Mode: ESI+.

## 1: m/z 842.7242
543.4391 3 C35H59O4+
545.4561 12 C35H61O4+
547.4736 15 C35H63O4+
571.4716 18 C37H63O4+
573.4877 7 C37H65O4+
597.4860 6 C39H65O4+
599.5079 5
601.5203 4 C39H69O4+
825.6921 13 C53H93O6+ (loss of NH3)
842.7253 100 C53H96NO6+ (precursor)
The ion is C53H96NO6+. Likely class: Glycerolipids. Estimated probability 1.00. RT = 586 s

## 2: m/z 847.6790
567.4429 1 C37H59O4+
593.4590 1 C39H61O4+
661.6154 1 C43H81O4+
662.6140 14
760.5930 1
847.6787 100 C53H92NaO6+ (precursor)
Ion formula probably C53H92NaO6+. RT = 587 s

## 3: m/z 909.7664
59.0626 4
784.3297 1
822.8051 1
824.6869 16 C56H90NO3+ (loss of CH11NO3)
827.6799 1 C51H91N2O6+ (loss of C6H10)
849.6208 1
849.6681 1
850.6457 1
851.6934 1
909.7654 100 C57H101N2O6+ (precursor)
The ion is C57H101N2O6+. Another ion of the same compound would help confirm this. Estimated probability 0.93. RT = 590 s

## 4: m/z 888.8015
59.0626 13
88.1128 53
184.0723 10
689.6530 10
703.6580 100 C46H87O4+
870.7561 10
870.7933 11 C56H104NO5+ (loss of H2O)
871.7397 8
885.9217 11
885.9769 10
The ion is C56H106NO6+. Estimated probability 0.96. RT = 594 s

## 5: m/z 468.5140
272.2949 15 C17H38NO+
282.3156 1 C19H40N+
300.3263 2 C19H42NO+
338.3783 18 C23H48N+
339.3870 2
340.3943 8 C23H50N+
356.3886 20 C23H50NO+
424.4891 1 C29H62N+ (loss of C2H4O)
468.5130 100 C31H66NO+ (precursor)
Likely formula C31H66NO ([M]+, ion C31H66NO+). Likely class: Organonitrogen compounds. Estimated probability 0.74. RT = 601 s

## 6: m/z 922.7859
575.5045 11 C37H67O4+
577.5206 2
601.5209 23
603.5347 5 C39H71O4+
623.5048 10 C41H67O4+
625.5208 7 C41H69O4+
649.5150 2 C43H69O4+
651.5351 2 C43H71O4+
905.7629 10 C59H101O6+ (loss of NH3)
922.7869 100 C59H104NO6+ (precursor)
The ion is C59H104NO6+. Likely class: Glycerolipids. Estimated probability 1.00. RT = 613 s

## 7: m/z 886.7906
536.6120 5 C37H78N+
537.6123 6
587.5002 13 C38H67O4+
589.5180 15 C38H69O4+
599.5023 3 C39H67O4+
601.5164 13 C39H69O4+
615.5305 3 C40H71O4+
869.7616 5 C56H101O6+ (loss of NH3)
879.7432 3
886.7823 100 C56H104NO6+ (precursor)
The ion is C56H104NO6+. Likely class: Glycerolipids. Estimated probability 0.99. RT = 623 s

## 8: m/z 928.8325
579.5388 2
601.5201 13 C39H69O4+
603.5365 8 C39H71O4+
605.5519 4 C39H73O4+
627.5383 5
629.5530 27 C41H73O4+
631.5706 13
655.5692 3 C43H75O4+
911.8085 9 C59H107O6+ (loss of NH3)
928.8362 100 C59H110NO6+ (precursor)
The ion is C59H110NO6+. Likely class: Glycerolipids. Estimated probability 1.00. RT = 643 s

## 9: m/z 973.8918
356.3813 11
357.3936 17
592.6777 36 C41H86N+
604.5381 26
673.6210 21 C43H81N2O3+
674.6287 14 C40H84NO6+
872.7086 16
937.8208 25
957.0475 11
973.8878 100 C61H117N2O6+ (precursor)
The ion is C61H117N2O6+. Another ion of the same compound would help confirm this. Estimated probability 0.98. RT = 664 s

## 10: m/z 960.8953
575.5069 7
577.5186 2 C37H69O4+
603.5333 14 C39H71O4+
631.5707 4
659.5890 4
661.6139 21 C43H81O4+
663.6295 8 C43H83O4+
687.6285 6 C45H83O4+
689.6437 5 C45H85O4+
960.8956 100 C61H118NO6+ (precursor)
The ion is C61H118NO6+. Likely class: Glycerolipids. Estimated probability 1.00. RT = 677 s

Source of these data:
Species: Mus musculus
Time: 24 weeks of age
Material: dorsal root ganglia
Strain: C57BL/6
Treatment: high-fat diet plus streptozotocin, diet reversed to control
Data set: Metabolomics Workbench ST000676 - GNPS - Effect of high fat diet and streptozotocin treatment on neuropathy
